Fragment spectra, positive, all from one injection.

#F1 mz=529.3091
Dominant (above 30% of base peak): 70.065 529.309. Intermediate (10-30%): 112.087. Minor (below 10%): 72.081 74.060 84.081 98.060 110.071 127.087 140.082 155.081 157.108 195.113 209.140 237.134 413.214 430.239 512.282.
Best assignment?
C22H41N8O7+; most likely C22H40N8O7 as [M+H]+. No structure assigned. Retention 1.1 min.
Peaks: 529.309 precursor; 430.239 C17H32N7O6+ loss of C5H9NO; 413.214 C17H29N6O6+ loss of C5H12N2O; 237.134 C11H17N4O2+; 209.140 C10H17N4O+; 157.108 C6H13N4O+; 155.081 C7H11N2O2+; 140.082 C6H10N3O+; 127.087 C6H11N2O+; 112.087 C5H10N3+; 98.060 C5H8NO+; 84.081 C5H10N+; 70.065 C4H8N+
Possible structures for C22H40N8O7 [M+H]+ (probability): CC(C)C(NC(=O)C(NC(=O)CNC(=O)C1CCCN1C(=O)C(N)CCCNC(=N)N)C(C)O)C(=O)O (in silico) (11%); not listed (89%)

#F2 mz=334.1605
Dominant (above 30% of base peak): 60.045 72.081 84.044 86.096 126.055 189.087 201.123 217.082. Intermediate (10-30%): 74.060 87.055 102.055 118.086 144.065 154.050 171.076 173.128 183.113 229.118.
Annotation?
C13H24N3O7+; most likely C13H23N3O7 as [M+H]+. No structure assigned. Retention 1.1 min.
Peaks: 229.118 C10H17N2O4+ loss of C3H7NO3; 217.082 C8H13N2O5+ loss of C5H11NO2; 201.123 C9H17N2O3+ loss of C4H7NO4; 189.087 C7H13N2O4+ loss of C6H11NO3; 183.113 C9H15N2O2+ loss of C4H9NO5; 173.128 C8H17N2O2+ loss of C5H7NO5; 171.076 C7H11N2O3+ loss of C6H13NO4; 154.050 C7H8NO3+ loss of C6H16N2O4; 144.065 C6H10NO3+ loss of C7H14N2O4; 126.055 C6H8NO2+; 118.086 C5H12NO2+; 102.055 C4H8NO2+; 87.055 C3H7N2O+; 86.096 C5H12N+; 84.044 C4H6NO+; 74.060 C3H8NO+; 72.081 C4H10N+; 60.045 C2H6NO+
Possible structures for C13H23N3O7 [M+H]+ (probability): Ser-Glu-Val, CC(C)C(NC(=O)C(CCC(=O)O)NC(=O)C(N)CO)C(=O)O (11%); Glu-Val-Ser, CC(C)C(NC(=O)C(N)CCC(=O)O)C(=O)NC(CO)C(=O)O (3%); not listed (86%)

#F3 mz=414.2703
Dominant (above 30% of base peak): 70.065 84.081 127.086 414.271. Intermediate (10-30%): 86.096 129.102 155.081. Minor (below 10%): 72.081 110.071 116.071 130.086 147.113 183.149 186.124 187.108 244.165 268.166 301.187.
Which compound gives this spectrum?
C19H36N5O5+; most likely C19H35N5O5 as [M+H]+. No structure assigned. Class: Polypeptides. Retention 1.1 min.
Peaks: 414.271 precursor; 244.165 C11H22N3O3+ loss of C8H14N2O2; 187.108 C8H15N2O3+; 186.124 C8H16N3O2+; 155.081 C7H11N2O2+; 147.113 C6H15N2O2+; 130.086 C6H12NO2+; 129.102 C6H13N2O+; 127.086 C6H11N2O+; 110.071 C5H8N3+; 86.096 C5H12N+; 84.081 C5H10N+; 70.065 C4H8N+
Possible structures for C19H35N5O5 [M+H]+ (probability): CC(C)CC(N)C(=O)NCC(=O)N1CCCC1C(=O)NC(CCCCN)C(=O)O (in silico) (11%); CCC(C)C(N)C(=O)NCC(=O)N1CCCC1C(=O)NC(CCCCN)C(=O)O (in silico) (6%); not listed (83%)

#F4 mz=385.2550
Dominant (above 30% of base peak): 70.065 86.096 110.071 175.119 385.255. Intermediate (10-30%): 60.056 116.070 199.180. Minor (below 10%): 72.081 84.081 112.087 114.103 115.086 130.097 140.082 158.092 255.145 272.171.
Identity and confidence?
C17H33N6O4+; most likely C17H32N6O4 as [M+H]+. No structure assigned. Class: Polypeptides. Retention 1.2 min.
Peaks: 385.255 precursor; 272.171 C11H22N5O3+ loss of C6H11NO; 255.145 C11H19N4O3+ loss of C6H14N2O; 199.180 C11H23N2O+ loss of C6H10N4O3; 175.119 C6H15N4O2+; 158.092 C6H12N3O2+; 140.082 C6H10N3O+; 130.097 C5H12N3O+; 116.070 C5H10NO2+; 115.086 C5H11N2O+; 114.103 C5H12N3+; 112.087 C5H10N3+; 110.071 C5H8N3+; 86.096 C5H12N+; 84.081 C5H10N+; 72.081 C4H10N+; 70.065 C4H8N+
Possible structures for C17H32N6O4 [M+H]+ (probability): leucylprolylarginine, CC(C)CC(N)C(=O)N1CCCC1C(=O)NC(CCCN=C(N)N)C(=O)O (18%); Ile-Pro-Arg, CCC(C)C(N)C(=O)N1CCCC1C(=O)NC(CCCN=C(N)N)C(=O)O (12%); not listed (70%)

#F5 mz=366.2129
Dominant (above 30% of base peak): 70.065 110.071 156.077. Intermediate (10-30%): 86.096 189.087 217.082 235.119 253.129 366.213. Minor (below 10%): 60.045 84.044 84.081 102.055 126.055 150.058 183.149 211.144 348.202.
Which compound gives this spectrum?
C17H28N5O4+; most likely C17H27N5O4 as [M+H]+. No structure assigned. Retention 1.2 min.
Peaks: 366.213 precursor; 348.202 C17H26N5O3+ loss of H2O; 253.129 C11H17N4O3+ loss of C6H11NO; 235.119 C11H15N4O2+ loss of C6H13NO2; 211.144 C11H19N2O2+ loss of C6H9N3O2; 189.087 C7H13N2O4+ loss of C10H15N3; 183.149 C10H19N2O+ loss of C7H9N3O3; 156.077 C6H10N3O2+; 126.055 C6H8NO2+; 110.071 C5H8N3+; 102.055 C4H8NO2+; 86.096 C5H12N+; 84.081 C5H10N+; 84.044 C4H6NO+; 70.065 C4H8N+; 60.045 C2H6NO+
Possible structures for C17H27N5O4 [M+H]+ (probability): CC(C)CC(N)C(=O)N1CCCC1C(=O)NC(Cc1cnc[nH]1)C(=O)O (49%); CCC(C)C(N)C(=O)N1CCCC1C(=O)NC(Cc1cnc[nH]1)C(=O)O (6%); not listed (45%)

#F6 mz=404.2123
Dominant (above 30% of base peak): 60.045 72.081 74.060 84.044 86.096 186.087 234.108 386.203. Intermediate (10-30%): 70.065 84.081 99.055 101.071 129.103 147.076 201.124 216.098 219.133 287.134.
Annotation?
C16H30N5O7+; most likely C16H29N5O7 as [M+H]+. No structure assigned. Retention 1.2 min.
Peaks: 386.203 C16H28N5O6+ loss of H2O; 234.108 C8H16N3O5+ loss of C8H14N2O2; 219.133 C9H19N2O4+ loss of C7H11N3O3; 216.098 C8H14N3O4+ loss of C8H16N2O3; 201.124 C9H17N2O3+; 186.087 C7H12N3O3+; 147.076 C5H11N2O3+; 129.103 C6H13N2O+; 101.071 C4H9N2O+; 99.055 C4H7N2O+; 86.096 C5H12N+; 84.081 C5H10N+; 84.044 C4H6NO+; 74.060 C3H8NO+; 72.081 C4H10N+; 70.065 C4H8N+; 60.045 C2H6NO+

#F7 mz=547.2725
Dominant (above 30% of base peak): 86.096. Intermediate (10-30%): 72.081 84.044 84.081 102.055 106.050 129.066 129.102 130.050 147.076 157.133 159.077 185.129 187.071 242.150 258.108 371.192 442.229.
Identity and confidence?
C22H39N6O10+; most likely C22H38N6O10 as [M+H]+. No structure assigned. Retention 1.3 min.
Peaks: 442.229 C19H32N5O7+ loss of C3H7NO3; 258.108 C10H16N3O5+; 242.150 C11H20N3O3+; 187.071 C7H11N2O4+; 185.129 C9H17N2O2+; 159.077 C6H11N2O3+; 157.133 C8H17N2O+; 147.076 C5H11N2O3+; 130.050 C5H8NO3+; 129.102 C6H13N2O+; 129.066 C5H9N2O2+; 106.050 C3H8NO3+; 102.055 C4H8NO2+; 86.096 C5H12N+; 84.081 C5H10N+; 84.044 C4H6NO+; 72.081 C4H10N+

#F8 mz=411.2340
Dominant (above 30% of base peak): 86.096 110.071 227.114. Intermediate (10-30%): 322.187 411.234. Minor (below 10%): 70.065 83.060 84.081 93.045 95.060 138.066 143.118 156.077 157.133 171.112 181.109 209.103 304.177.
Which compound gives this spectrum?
C18H31N6O5+; most likely C18H30N6O5 as [M+H]+. No structure assigned. Class: Polypeptides. Retention 1.3 min.
Peaks: 411.234 precursor; 322.187 C15H24N5O3+ loss of C3H7NO2; 304.177 C15H22N5O2+ loss of C3H9NO3; 227.114 C9H15N4O3+ loss of C9H16N2O2; 209.103 C9H13N4O2+; 171.112 C8H15N2O2+; 157.133 C8H17N2O+; 143.118 C7H15N2O+; 110.071 C5H8N3+; 86.096 C5H12N+; 84.081 C5H10N+; 83.060 C4H7N2+; 70.065 C4H8N+
Possible structures for C18H30N6O5 [M+H]+ (probability): CCC(C)C(NC(=O)C(C)N)C(=O)NC(Cc1cnc[nH]1)C(=O)NC(C)C(=O)O (in silico) (8%); CC(C)CC(NC(=O)C(C)N)C(=O)NC(Cc1cnc[nH]1)C(=O)NC(C)C(=O)O (in silico) (5%); not listed (87%)

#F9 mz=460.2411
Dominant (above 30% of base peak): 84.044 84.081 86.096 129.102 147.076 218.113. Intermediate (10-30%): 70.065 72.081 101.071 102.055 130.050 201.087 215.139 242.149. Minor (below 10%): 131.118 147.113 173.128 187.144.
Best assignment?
C19H34N5O8+; most likely C19H33N5O8 as [M+H]+. No structure assigned. Retention 1.4 min.
Peaks: 242.149 C11H20N3O3+; 218.113 C8H16N3O4+; 215.139 C10H19N2O3+; 201.087 C8H13N2O4+; 187.144 C9H19N2O2+; 173.128 C8H17N2O2+; 147.113 C6H15N2O2+; 147.076 C5H11N2O3+; 131.118 C6H15N2O+; 130.050 C5H8NO3+; 129.102 C6H13N2O+; 102.055 C4H8NO2+; 101.071 C4H9N2O+; 86.096 C5H12N+; 84.081 C5H10N+; 84.044 C4H6NO+; 72.081 C4H10N+; 70.065 C4H8N+

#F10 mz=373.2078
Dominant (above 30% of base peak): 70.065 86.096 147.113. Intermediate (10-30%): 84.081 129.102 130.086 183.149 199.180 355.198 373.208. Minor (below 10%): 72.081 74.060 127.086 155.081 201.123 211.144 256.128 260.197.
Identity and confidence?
C16H29N4O6+; most likely C16H28N4O6 as [M+H]+. No structure assigned. Class: Polypeptides. Retention 1.4 min.
Peaks: 373.208 precursor; 355.198 C16H27N4O5+ loss of H2O; 260.197 C12H26N3O3+ loss of C4H3NO3; 256.128 C11H18N3O4+ loss of C5H11NO2; 211.144 C11H19N2O2+ loss of C5H10N2O4; 201.123 C9H17N2O3+ loss of C7H12N2O3; 199.180 C11H23N2O+ loss of C5H6N2O5; 183.149 C10H19N2O+ loss of C6H10N2O5; 155.081 C7H11N2O2+; 147.113 C6H15N2O2+; 130.086 C6H12NO2+; 129.102 C6H13N2O+; 127.086 C6H11N2O+; 86.096 C5H12N+; 84.081 C5H10N+; 74.060 C3H8NO+; 72.081 C4H10N+; 70.065 C4H8N+
Possible structures for C16H28N4O6 [M+H]+ (probability): CCC(C)C(NC(=O)C1CCCN1)C(=O)NCC(=O)NC(CO)C(=O)O (in silico) (11%); CC(C)CC(NC(=O)C1CCCN1)C(=O)NCC(=O)NC(CO)C(=O)O (in silico) (3%); not listed (86%)

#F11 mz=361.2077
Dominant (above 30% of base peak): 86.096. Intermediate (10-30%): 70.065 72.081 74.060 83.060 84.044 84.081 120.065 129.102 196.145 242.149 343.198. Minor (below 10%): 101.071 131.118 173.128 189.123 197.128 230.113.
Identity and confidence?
C15H29N4O6+; most likely C15H28N4O6 as [M+H]+. No structure assigned. Retention 1.4 min.
Peaks: 343.198 C15H27N4O5+ loss of H2O; 242.149 C11H20N3O3+ loss of C4H9NO3; 230.113 C9H16N3O4+ loss of C6H13NO2; 197.128 C10H17N2O2+ loss of C5H12N2O4; 196.145 C10H18N3O+ loss of C5H11NO5; 189.123 C8H17N2O3+ loss of C7H12N2O3; 173.128 C8H17N2O2+ loss of C7H12N2O4; 131.118 C6H15N2O+; 129.102 C6H13N2O+; 120.065 C4H10NO3+; 101.071 C4H9N2O+; 86.096 C5H12N+; 84.081 C5H10N+; 84.044 C4H6NO+; 83.060 C4H7N2+; 74.060 C3H8NO+; 72.081 C4H10N+; 70.065 C4H8N+

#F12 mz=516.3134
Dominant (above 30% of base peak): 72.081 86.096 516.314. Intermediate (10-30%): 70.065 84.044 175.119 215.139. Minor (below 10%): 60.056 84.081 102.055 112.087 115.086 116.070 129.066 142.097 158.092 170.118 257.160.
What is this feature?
C22H42N7O7+; most likely C22H41N7O7 as [M+H]+. No structure assigned. Class: Polypeptides. Retention 1.5 min.
Peaks: 516.314 precursor; 257.160 C11H21N4O3+; 215.139 C10H19N2O3+; 175.119 C6H15N4O2+; 170.118 C9H16NO2+; 158.092 C6H12N3O2+; 142.097 C6H12N3O+; 129.066 C5H9N2O2+; 116.070 C5H10NO2+; 115.086 C5H11N2O+; 112.087 C5H10N3+; 102.055 C4H8NO2+; 86.096 C5H12N+; 84.081 C5H10N+; 84.044 C4H6NO+; 72.081 C4H10N+; 70.065 C4H8N+
Possible structures for C22H41N7O7 [M+H]+ (probability): CCC(C)C(NC(=O)C(N)CCC(=O)O)C(=O)NC(C(=O)NC(CCCNC(=N)N)C(=O)O)C(C)C (in silico) (9%); CC(C)CC(NC(=O)C(N)CCC(=O)O)C(=O)NC(C(=O)NC(CCCNC(=N)N)C(=O)O)C(C)C (in silico) (3%); not listed (88%)

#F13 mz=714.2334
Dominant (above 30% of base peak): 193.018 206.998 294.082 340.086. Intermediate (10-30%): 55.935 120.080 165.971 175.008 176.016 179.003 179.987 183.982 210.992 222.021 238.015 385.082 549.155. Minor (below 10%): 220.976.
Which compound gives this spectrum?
Unassigned. Retention 1.5 min.

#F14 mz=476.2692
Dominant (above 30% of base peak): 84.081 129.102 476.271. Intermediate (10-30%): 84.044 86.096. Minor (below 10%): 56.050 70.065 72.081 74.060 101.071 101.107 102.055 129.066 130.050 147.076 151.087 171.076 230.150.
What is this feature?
The ion is C20H38N5O8+. Retention 1.6 min.
Peaks: 476.271 precursor; 129.102 C6H13N2O+; 101.107 C5H13N2+; 86.096 C5H12N+; 84.081 C5H10N+; 84.044 C4H6NO+; 74.060 C3H8NO+; 72.081 C4H10N+; 70.065 C4H8N+; 56.050 C3H6N+

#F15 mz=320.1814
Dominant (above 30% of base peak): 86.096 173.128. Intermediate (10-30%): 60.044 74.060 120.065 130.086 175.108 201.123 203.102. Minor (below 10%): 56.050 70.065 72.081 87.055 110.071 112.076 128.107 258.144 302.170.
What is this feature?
C13H26N3O6+; most likely C13H25N3O6 as [M+H]+. No structure assigned. Retention 1.7 min.
Peaks: 302.170 C13H24N3O5+ loss of H2O; 258.144 C11H20N3O4+ loss of C2H6O2; 203.102 C8H15N2O4+ loss of C5H11NO2; 201.123 C9H17N2O3+ loss of C4H9NO3; 175.108 C7H15N2O3+ loss of C6H11NO3; 173.128 C8H17N2O2+ loss of C5H9NO4; 130.086 C6H12NO2+ loss of C7H14N2O4; 128.107 C7H14NO+ loss of C6H12N2O5; 120.065 C4H10NO3+; 112.076 C6H10NO+; 110.071 C5H8N3+; 87.055 C3H7N2O+; 86.096 C5H12N+; 74.060 C3H8NO+; 72.081 C4H10N+; 70.065 C4H8N+; 60.044 C2H6NO+; 56.050 C3H6N+

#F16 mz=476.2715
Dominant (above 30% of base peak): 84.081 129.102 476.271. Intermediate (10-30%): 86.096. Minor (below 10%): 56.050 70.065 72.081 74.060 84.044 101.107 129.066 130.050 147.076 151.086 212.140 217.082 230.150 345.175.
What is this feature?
C20H38N5O8+; most likely C20H37N5O8 as [M+H]+. No structure assigned. Retention 2.0 min.
Peaks: 476.271 precursor; 230.150 C10H20N3O3+; 217.082 C8H13N2O5+; 129.102 C6H13N2O+; 86.096 C5H12N+; 84.081 C5H10N+; 84.044 C4H6NO+; 74.060 C3H8NO+; 72.081 C4H10N+

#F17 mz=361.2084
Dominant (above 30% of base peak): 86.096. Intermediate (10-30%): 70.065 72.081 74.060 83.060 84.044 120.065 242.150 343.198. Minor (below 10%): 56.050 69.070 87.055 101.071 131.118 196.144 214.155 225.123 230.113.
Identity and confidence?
C15H29N4O6+; most likely C15H28N4O6 as [M+H]+. No structure assigned. Retention 2.0 min.
Peaks: 343.198 C15H27N4O5+ loss of H2O; 242.150 C11H20N3O3+ loss of C4H9NO3; 230.113 C9H16N3O4+ loss of C6H13NO2; 225.123 C11H17N2O3+ loss of C4H12N2O3; 214.155 C10H20N3O2+ loss of C5H9NO4; 196.144 C10H18N3O+ loss of C5H11NO5; 131.118 C6H15N2O+; 120.065 C4H10NO3+; 101.071 C4H9N2O+; 87.055 C3H7N2O+; 86.096 C5H12N+; 84.044 C4H6NO+; 83.060 C4H7N2+; 74.060 C3H8NO+; 72.081 C4H10N+; 70.065 C4H8N+; 69.070 C5H9+; 56.050 C3H6N+
Possible structures for C15H28N4O6 [M+H]+ (probability): Ile-Gln-Thr, CCC(C)C(N)C(=O)NC(CCC(N)=O)C(=O)NC(C(=O)O)C(C)O (23%); Leu-Gln-Thr, CC(C)CC(N)C(=O)NC(CCC(N)=O)C(=O)NC(C(=O)O)C(C)O (7%); not listed (70%)

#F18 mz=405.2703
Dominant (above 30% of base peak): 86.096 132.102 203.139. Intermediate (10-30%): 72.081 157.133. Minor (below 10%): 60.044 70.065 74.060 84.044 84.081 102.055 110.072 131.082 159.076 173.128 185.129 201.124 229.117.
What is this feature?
The ion is C18H37N4O6+. Retention 2.0 min.
Peaks: 203.139 C9H19N2O3+; 173.128 C8H17N2O2+; 157.133 C8H17N2O+; 132.102 C6H14NO2+; 86.096 C5H12N+; 84.044 C4H6NO+; 74.060 C3H8NO+; 72.081 C4H10N+; 70.065 C4H8N+; 60.044 C2H6NO+

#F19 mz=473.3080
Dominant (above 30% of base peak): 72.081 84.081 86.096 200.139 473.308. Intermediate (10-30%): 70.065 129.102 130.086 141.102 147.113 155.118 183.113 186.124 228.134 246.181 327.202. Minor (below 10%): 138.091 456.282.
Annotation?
C21H41N6O6+; most likely C21H40N6O6 as [M+H]+. No structure assigned. Retention 2.1 min.
Peaks: 473.308 precursor; 456.282 C21H38N5O6+ loss of NH3; 327.202 C15H27N4O4+ loss of C6H14N2O2; 246.181 C11H24N3O3+; 228.134 C10H18N3O3+; 200.139 C9H18N3O2+; 186.124 C8H16N3O2+; 183.113 C9H15N2O2+; 155.118 C8H15N2O+; 147.113 C6H15N2O2+; 141.102 C7H13N2O+; 138.091 C8H12NO+; 130.086 C6H12NO2+; 129.102 C6H13N2O+; 86.096 C5H12N+; 84.081 C5H10N+; 72.081 C4H10N+; 70.065 C4H8N+
Possible structures for C21H40N6O6 [M+H]+ (probability): CC(C)CC(NC(=O)C(N)CC(N)=O)C(=O)NC(C(=O)NC(CCCCN)C(=O)O)C(C)C (in silico) (17%); CCC(C)C(NC(=O)C(N)CC(N)=O)C(=O)NC(C(=O)NC(CCCCN)C(=O)O)C(C)C (in silico) (5%); not listed (78%)

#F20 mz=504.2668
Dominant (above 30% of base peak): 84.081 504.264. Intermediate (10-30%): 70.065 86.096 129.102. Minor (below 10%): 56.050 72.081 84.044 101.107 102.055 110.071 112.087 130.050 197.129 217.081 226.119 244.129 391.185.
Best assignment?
The ion is C21H38N5O9+. Class: Polypeptides. Retention 2.3 min.
Peaks: 504.264 precursor; 129.102 C6H13N2O+; 110.071 C5H8N3+; 102.055 C4H8NO2+; 101.107 C5H13N2+; 86.096 C5H12N+; 84.081 C5H10N+; 84.044 C4H6NO+; 72.081 C4H10N+; 70.065 C4H8N+

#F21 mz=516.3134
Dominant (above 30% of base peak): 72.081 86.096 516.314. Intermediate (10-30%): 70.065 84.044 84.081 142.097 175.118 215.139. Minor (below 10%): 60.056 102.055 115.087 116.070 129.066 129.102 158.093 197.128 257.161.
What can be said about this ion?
C22H42N7O7+; most likely C22H41N7O7 as [M+H]+. No structure assigned. Retention 2.3 min.
Peaks: 516.314 precursor; 257.161 C11H21N4O3+; 215.139 C10H19N2O3+; 197.128 C10H17N2O2+; 175.118 C6H15N4O2+; 158.093 C6H12N3O2+; 142.097 C6H12N3O+; 129.102 C6H13N2O+; 129.066 C5H9N2O2+; 116.070 C5H10NO2+; 115.087 C5H11N2O+; 102.055 C4H8NO2+; 86.096 C5H12N+; 84.081 C5H10N+; 84.044 C4H6NO+; 72.081 C4H10N+; 70.065 C4H8N+
Possible structures for C22H41N7O7 [M+H]+ (probability): CCC(C)C(NC(=O)C(N)CCC(=O)O)C(=O)NC(C(=O)NC(CCCNC(=N)N)C(=O)O)C(C)C (in silico) (9%); CC(C)CC(NC(=O)C(N)CCC(=O)O)C(=O)NC(C(=O)NC(CCCNC(=N)N)C(=O)O)C(C)C (in silico) (3%); not listed (88%)

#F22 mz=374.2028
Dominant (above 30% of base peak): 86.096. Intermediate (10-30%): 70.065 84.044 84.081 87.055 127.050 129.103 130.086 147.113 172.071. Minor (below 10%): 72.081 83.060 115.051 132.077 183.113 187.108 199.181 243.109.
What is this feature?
C15H28N5O6+; most likely C15H27N5O6 as [M+H]+. No structure assigned. Retention 2.4 min.
Peaks: 199.181 C11H23N2O+ loss of C4H5N3O5; 187.108 C8H15N2O3+ loss of C7H13N3O3; 183.113 C9H15N2O2+ loss of C6H13N3O4; 172.071 C6H10N3O3+; 147.113 C6H15N2O2+; 132.077 C4H10N3O2+; 130.086 C6H12NO2+; 129.103 C6H13N2O+; 127.050 C5H7N2O2+; 115.051 C4H7N2O2+; 87.055 C3H7N2O+; 86.096 C5H12N+; 84.081 C5H10N+; 84.044 C4H6NO+; 83.060 C4H7N2+; 72.081 C4H10N+; 70.065 C4H8N+

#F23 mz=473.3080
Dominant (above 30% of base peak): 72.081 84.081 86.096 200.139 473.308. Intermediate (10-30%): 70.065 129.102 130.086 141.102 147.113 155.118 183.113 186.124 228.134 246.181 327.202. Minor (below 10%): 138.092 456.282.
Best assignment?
C21H41N6O6+; most likely C21H40N6O6 as [M+H]+. No structure assigned. Retention 2.4 min.
Peaks: 473.308 precursor; 456.282 C21H38N5O6+ loss of NH3; 327.202 C15H27N4O4+ loss of C6H14N2O2; 246.181 C11H24N3O3+; 228.134 C10H18N3O3+; 200.139 C9H18N3O2+; 186.124 C8H16N3O2+; 183.113 C9H15N2O2+; 155.118 C8H15N2O+; 147.113 C6H15N2O2+; 141.102 C7H13N2O+; 138.092 C8H12NO+; 130.086 C6H12NO2+; 129.102 C6H13N2O+; 86.096 C5H12N+; 84.081 C5H10N+; 72.081 C4H10N+; 70.065 C4H8N+
Possible structures for C21H40N6O6 [M+H]+ (probability): CC(C)CC(NC(=O)C(N)CC(N)=O)C(=O)NC(C(=O)NC(CCCCN)C(=O)O)C(C)C (in silico) (17%); CCC(C)C(NC(=O)C(N)CC(N)=O)C(=O)NC(C(=O)NC(CCCCN)C(=O)O)C(C)C (in silico) (5%); not listed (78%)

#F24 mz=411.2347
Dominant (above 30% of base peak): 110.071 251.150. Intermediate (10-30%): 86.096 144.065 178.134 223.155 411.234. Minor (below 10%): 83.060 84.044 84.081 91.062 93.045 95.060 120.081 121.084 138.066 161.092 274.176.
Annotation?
C18H31N6O5+; most likely C18H30N6O5 as [M+H]+. No structure assigned. Class: Polypeptides. Retention 2.4 min.
Peaks: 411.234 precursor; 274.176 C12H24N3O4+ loss of C6H7N3O; 251.150 C12H19N4O2+ loss of C6H12N2O3; 223.155 C11H19N4O+ loss of C7H12N2O4; 178.134 C10H16N3+; 161.092 C6H13N2O3+; 144.065 C6H10NO3+; 138.066 C6H8N3O+; 120.081 C8H10N+; 110.071 C5H8N3+; 95.060 C5H7N2+; 93.045 C5H5N2+; 86.096 C5H12N+; 84.044 C4H6NO+; 83.060 C4H7N2+
Possible structures for C18H30N6O5 [M+H]+ (probability): CCC(C)C(NC(=O)C(N)Cc1cnc[nH]1)C(=O)NC(CCC(N)=O)C(=O)OC (in silico) (7%); COC(=O)C(CCC(N)=O)NC(=O)C(CC(C)C)NC(=O)C(N)Cc1cnc[nH]1 (in silico) (6%); not listed (87%)

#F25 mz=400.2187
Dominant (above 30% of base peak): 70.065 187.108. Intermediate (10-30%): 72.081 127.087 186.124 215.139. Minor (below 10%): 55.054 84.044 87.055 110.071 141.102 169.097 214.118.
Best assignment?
C17H30N5O6+; most likely C17H29N5O6 as [M+H]+. No structure assigned. Retention 2.5 min.
Peaks: 215.139 C10H19N2O3+ loss of C7H11N3O3; 214.118 C9H16N3O3+ loss of C8H14N2O3; 187.108 C8H15N2O3+; 186.124 C8H16N3O2+; 169.097 C8H13N2O2+; 141.102 C7H13N2O+; 127.087 C6H11N2O+; 87.055 C3H7N2O+; 72.081 C4H10N+; 70.065 C4H8N+
Possible structures for C17H29N5O6 [M+H]+ (probability): CC(NC(=O)C1CCCN1C(=O)C(NC(=O)C(N)CC(N)=O)C(C)C)C(=O)O (in silico) (18%); not listed (82%)

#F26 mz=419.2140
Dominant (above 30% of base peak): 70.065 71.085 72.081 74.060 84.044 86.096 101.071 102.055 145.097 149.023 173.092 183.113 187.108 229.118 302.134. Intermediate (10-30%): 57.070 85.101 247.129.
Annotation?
C17H31N4O8+; most likely C17H30N4O8 as [M+H]+. No structure assigned. Retention 2.5 min.
Peaks: 302.134 C12H20N3O6+ loss of C5H11NO2; 247.129 C10H19N2O5+ loss of C7H12N2O3; 229.118 C10H17N2O4+ loss of C7H14N2O4; 187.108 C8H15N2O3+; 183.113 C9H15N2O2+; 173.092 C7H13N2O3+; 149.023 C8H5O3+; 145.097 C6H13N2O2+; 102.055 C4H8NO2+; 101.071 C4H9N2O+; 86.096 C5H12N+; 85.101 C6H13+; 84.044 C4H6NO+; 74.060 C3H8NO+; 72.081 C4H10N+; 71.085 C5H11+; 70.065 C4H8N+; 57.070 C4H9+
Possible structures for C17H30N4O8 [M+H]+ (probability): CC(NC(=O)C(N)C(C)O)C(=O)NC(CCC(=O)O)C(=O)NC(C(=O)O)C(C)C (in silico) (10%); not listed (90%)

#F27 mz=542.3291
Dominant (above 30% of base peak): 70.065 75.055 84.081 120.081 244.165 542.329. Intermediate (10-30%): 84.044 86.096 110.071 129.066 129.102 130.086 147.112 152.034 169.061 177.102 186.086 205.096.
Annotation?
C24H44N7O7+; most likely C24H43N7O7 as [M+H]+. No structure assigned. Class: Polypeptides. Retention 2.6 min.
Peaks: 542.329 precursor; 244.165 C11H22N3O3+; 205.096 C11H13N2O2+; 186.086 C7H12N3O3+; 177.102 C10H13N2O+; 169.061 C7H9N2O3+; 152.034 C7H6NO3+; 147.112 C6H15N2O2+; 130.086 C6H12NO2+; 129.102 C6H13N2O+; 129.066 C5H9N2O2+; 120.081 C8H10N+; 110.071 C5H8N3+; 86.096 C5H12N+; 84.081 C5H10N+; 84.044 C4H6NO+; 75.055 C2H7N2O+; 70.065 C4H8N+

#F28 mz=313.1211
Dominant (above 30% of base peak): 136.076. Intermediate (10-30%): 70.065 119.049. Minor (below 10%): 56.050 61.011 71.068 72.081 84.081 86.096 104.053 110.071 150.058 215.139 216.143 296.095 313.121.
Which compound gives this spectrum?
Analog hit: H-Phe-Met-OH | CSCCC(NC(=O)C(N)Cc1ccccc1)C(=O)O | [M+H]+ | delta +15.9949 | +O. So [M+H]+ of C14H20N2O4S. The link is tentative. Retention 2.8 min.
Peaks: 313.121 precursor; 150.058 C5H12NO2S+ loss of C9H9NO2; 136.076 C8H10NO+ loss of C6H11NO3S; 119.049 C8H7O+ loss of C6H14N2O3S; 104.053 C4H10NS+; 86.096 C5H12N+; 84.081 C5H10N+; 72.081 C4H10N+; 70.065 C4H8N+; 56.050 C3H6N+

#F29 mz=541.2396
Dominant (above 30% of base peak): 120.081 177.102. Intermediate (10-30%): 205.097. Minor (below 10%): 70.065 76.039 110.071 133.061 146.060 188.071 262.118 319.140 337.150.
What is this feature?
C26H33N6O7+; most likely C26H32N6O7 as [M+H]+. No structure assigned. Class: Polypeptides. Retention 2.8 min.
Peaks: 337.150 C15H21N4O5+; 205.097 C11H13N2O2+; 177.102 C10H13N2O+; 133.061 C4H9N2O3+; 120.081 C8H10N+; 76.039 C2H6NO2+; 70.065 C4H8N+
Possible structures for C26H32N6O7 [M+H]+ (probability): NCC(=O)NC(Cc1ccccc1)C(=O)NCC(=O)NC(Cc1ccccc1)C(=O)NCC(=O)NCC(=O)O (in silico) (16%); NC(Cc1ccccc1)C(=O)NCC(=O)NCC(=O)NC(Cc1ccccc1)C(=O)NCC(=O)NCC(=O)O (in silico) (3%); NCC(=O)NC(Cc1ccccc1)C(=O)NCC(=O)NCC(=O)NC(Cc1ccccc1)C(=O)NCC(=O)O (in silico) (3%); not listed (78%)

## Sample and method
Organism or sample type: Mus musculus
Acquired on: Q Exactive
Study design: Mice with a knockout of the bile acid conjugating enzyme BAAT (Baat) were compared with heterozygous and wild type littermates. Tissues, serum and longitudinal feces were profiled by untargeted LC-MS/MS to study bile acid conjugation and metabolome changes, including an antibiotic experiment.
This injection: genotype: Baat knockout; material: duodenum; extract: 70% methanol
Study: BAAT knockout mouse metabolome
Keywords: Mouse, bile acid, BAAT
MassIVE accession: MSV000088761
